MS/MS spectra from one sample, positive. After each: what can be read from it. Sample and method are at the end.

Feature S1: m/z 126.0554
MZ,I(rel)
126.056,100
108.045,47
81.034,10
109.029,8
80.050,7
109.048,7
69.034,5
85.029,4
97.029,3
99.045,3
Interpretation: Composition C6H8NO2+; not identified further. (p = 1.00). Retention 6.2 min.
Peaks:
  69.034: C4H5O+ loss of C2H3NO
  80.050: C5H6N+ loss of CH2O2
  81.034: C5H5O+ loss of CH3NO
  85.029: C4H5O2+ loss of C2H3N
  97.029: C5H5O2+ loss of CH3N
  99.045: C5H7O2+ loss of HCN
  108.045: C6H6NO+ loss of H2O
  109.029: C6H5O2+ loss of NH3
  126.056: C6H8NO2+ (precursor)

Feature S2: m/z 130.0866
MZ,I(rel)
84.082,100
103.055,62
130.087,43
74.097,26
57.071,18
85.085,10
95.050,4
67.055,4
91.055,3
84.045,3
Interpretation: C6H12NO2+; most likely C6H11NO2 as [M+H]+. No structure assigned. (p = 0.91). Retention 6.3 min.
Peaks:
  57.071: C4H9+ loss of C2H3NO2
  67.055: C5H7+ loss of CH5NO2
  74.097: C4H12N+ loss of C2O2
  84.082: C5H10N+ loss of CH2O2
  95.050: C6H7O+ loss of H2O + NH3
  130.087: C6H12NO2+ (precursor)

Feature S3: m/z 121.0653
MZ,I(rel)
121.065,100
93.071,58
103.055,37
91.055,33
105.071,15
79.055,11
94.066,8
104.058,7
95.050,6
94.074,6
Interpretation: Composition C8H9O+; not identified further. Possibly formed in the source. (p = 1.00). Retention 6.3 min.
Peaks:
  79.055: C6H7+ loss of C2H2O
  91.055: C7H7+ loss of CH2O
  93.071: C7H9+ loss of CO
  95.050: C6H7O+ loss of C2H2
  103.055: C8H7+ loss of H2O
  121.065: C8H9O+ (precursor)

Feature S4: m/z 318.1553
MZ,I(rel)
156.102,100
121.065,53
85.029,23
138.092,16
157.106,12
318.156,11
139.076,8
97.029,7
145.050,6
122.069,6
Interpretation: Composition C14H24NO7+; not identified further. (p = 1.00). Retention 5.9 min.
Peaks:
  85.029: C4H5O2+
  97.029: C5H5O2+
  121.065: C8H9O+
  138.092: C8H12NO+
  139.076: C8H11O2+
  145.050: C6H9O4+
  156.102: C8H14NO2+
  318.156: C14H24NO7+ (precursor)

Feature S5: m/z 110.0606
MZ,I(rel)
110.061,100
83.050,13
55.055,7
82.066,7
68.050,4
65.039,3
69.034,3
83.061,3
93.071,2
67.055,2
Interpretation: Composition C6H8NO+; not identified further. (p = 0.95). Retention 6.3 min.
Peaks:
  55.055: C4H7+ loss of C2HNO
  65.039: C5H5+ loss of CH3NO
  67.055: C5H7+ loss of HNCO
  68.050: C4H6N+ loss of C2H2O
  69.034: C4H5O+ loss of C2H3N
  82.066: C5H8N+ loss of CO
  83.050: C5H7O+ loss of HCN
  110.061: C6H8NO+ (precursor)

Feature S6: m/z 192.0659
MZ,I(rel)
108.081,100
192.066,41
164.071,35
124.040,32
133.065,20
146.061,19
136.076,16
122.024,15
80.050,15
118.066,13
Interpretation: Composition C10H10NO3+; not identified further. (p = 0.95). Retention 6.0 min.
Peaks:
  80.050: C5H6N+
  108.081: C7H10N+ loss of C3O3
  118.066: C8H8N+ loss of C2H2O3
  122.024: C6H4NO2+ loss of C4H6O
  124.040: C6H6NO2+ loss of C4H4O
  133.065: C9H9O+ loss of CHNO2
  136.076: C8H10NO+ loss of C2O2
  146.061: C9H8NO+ loss of CH2O2
  164.071: C9H10NO2+ loss of CO
  192.066: C10H10NO3+ (precursor)

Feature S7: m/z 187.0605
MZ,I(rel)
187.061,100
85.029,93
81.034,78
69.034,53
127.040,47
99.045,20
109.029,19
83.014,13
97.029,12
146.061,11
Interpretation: Composition C8H11O5+; not identified further. (p = 1.00). Retention 6.0 min.
Peaks:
  69.034: C4H5O+
  81.034: C5H5O+
  83.014: C4H3O2+
  85.029: C4H5O2+
  97.029: C5H5O2+ loss of C3H6O3
  99.045: C5H7O2+ loss of C3H4O3
  109.029: C6H5O2+ loss of C2H6O3
  127.040: C6H7O3+ loss of C2H4O2
  187.061: C8H11O5+ (precursor)
Candidates, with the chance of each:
  15% CC(=O)OC1C2OCC(O2)C(O)C1O as [M+H-H2O]+
  12% CC(=O)OC1C(O)C2COC(O2)C1O as [M+H-H2O]+
  3% CC(=O)OC1C2OCC(O2)C2OC21 as [M+H]+
  70% none of these

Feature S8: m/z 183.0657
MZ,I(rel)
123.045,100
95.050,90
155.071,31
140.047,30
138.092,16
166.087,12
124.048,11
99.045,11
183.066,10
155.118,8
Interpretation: C9H11O4+; most likely C9H10O4 as [M+H]+. No structure assigned. (p = 0.94). Retention 6.0 min.
Peaks:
  95.050: C6H7O+ loss of C3H4O3
  99.045: C5H7O2+ loss of C4H4O2
  123.045: C7H7O2+ loss of C2H4O2
  140.047: C7H8O3+•
  155.071: C8H11O3+ loss of CO
  183.066: C9H11O4+ (precursor)
Candidates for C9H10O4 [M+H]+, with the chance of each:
  15% Syringaldehyde, COc1cc(C=O)cc(OC)c1O
  3% 5-hydroxy-2,4-dimethoxybenzaldehyde, COc1cc(OC)c(C=O)cc1O
  3% 4-hydroxy-2,5-dimethoxybenzaldehyde, COc1cc(C=O)c(OC)cc1O
  79% none of these

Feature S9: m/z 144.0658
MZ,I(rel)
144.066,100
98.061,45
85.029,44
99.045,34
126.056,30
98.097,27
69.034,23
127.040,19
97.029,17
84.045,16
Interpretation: Composition C6H10NO3+; not identified further. (p = 0.99). Retention 6.3 min.
Peaks:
  69.034: C4H5O+ loss of C2H5NO2
  84.045: C4H6NO+ loss of C2H4O2
  85.029: C4H5O2+ loss of C2H5NO
  97.029: C5H5O2+ loss of CH5NO
  98.061: C5H8NO+ loss of CH2O2
  99.045: C5H7O2+ loss of CH3NO
  126.056: C6H8NO2+ loss of H2O
  127.040: C6H7O3+ loss of NH3
  144.066: C6H10NO3+ (precursor)

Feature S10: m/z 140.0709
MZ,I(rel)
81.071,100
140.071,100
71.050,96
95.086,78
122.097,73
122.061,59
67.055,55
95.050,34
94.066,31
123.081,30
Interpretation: Composition C7H10NO2+; not identified further. (p = 0.99). Retention 6.1 min.
Peaks:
  67.055: C5H7+ loss of C2H3NO2
  71.050: C4H7O+ loss of C3H3NO
  81.071: C6H9+ loss of CHNO2
  94.066: C6H8N+ loss of CH2O2
  95.050: C6H7O+ loss of CH3NO
  122.061: C7H8NO+ loss of H2O
  140.071: C7H10NO2+ (precursor)

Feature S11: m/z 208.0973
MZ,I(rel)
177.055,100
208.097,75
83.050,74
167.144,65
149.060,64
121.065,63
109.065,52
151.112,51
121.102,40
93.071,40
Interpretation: Composition C11H14NO3+; not identified further. (p = 0.99). Retention 6.0 min.
Peaks:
  83.050: C5H7O+
  93.071: C7H9+
  109.065: C7H9O+ loss of C4H5NO2
  121.065: C8H9O+ loss of C3H5NO2
  121.102: C9H13+ loss of C2HNO3
  149.060: C9H9O2+ loss of C2H5NO
  177.055: C10H9O3+ loss of CH5N
  208.097: C11H14NO3+ (precursor)

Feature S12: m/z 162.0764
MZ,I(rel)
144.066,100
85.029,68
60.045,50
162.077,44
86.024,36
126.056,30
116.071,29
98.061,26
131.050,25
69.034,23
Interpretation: Composition C6H12NO4+; not identified further. (p = 1.00). Retention 6.4 min.
Peaks:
  60.045: C2H6NO+
  69.034: C4H5O+ loss of C2H7NO3
  85.029: C4H5O2+ loss of C2H7NO2
  86.024: C3H4NO2+ loss of C3H8O2
  98.061: C5H8NO+ loss of CH2O2 + H2O
  116.071: C5H10NO2+ loss of CH2O2
  126.056: C6H8NO2+ loss of 2 H2O
  144.066: C6H10NO3+ loss of H2O
  162.077: C6H12NO4+ (precursor)
Candidates, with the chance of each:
  11% 2-amino-3,4,5,6-tetrahydroxyhexanal, NC(C=O)C(O)C(O)C(O)CO as [M+H-H2O]+
  5% Glucosamine, NC1C(O)OC(CO)C(O)C1O as [M+H-H2O]+
  3% 3-amino-2,3-dideoxy-scyllo-inosose, NC1CC(=O)C(O)C(O)C1O as [M+H]+
  81% none of these

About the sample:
Organism: Cyrtopodium glutiniferum
Instrument: Q Exactive Plus
Preparation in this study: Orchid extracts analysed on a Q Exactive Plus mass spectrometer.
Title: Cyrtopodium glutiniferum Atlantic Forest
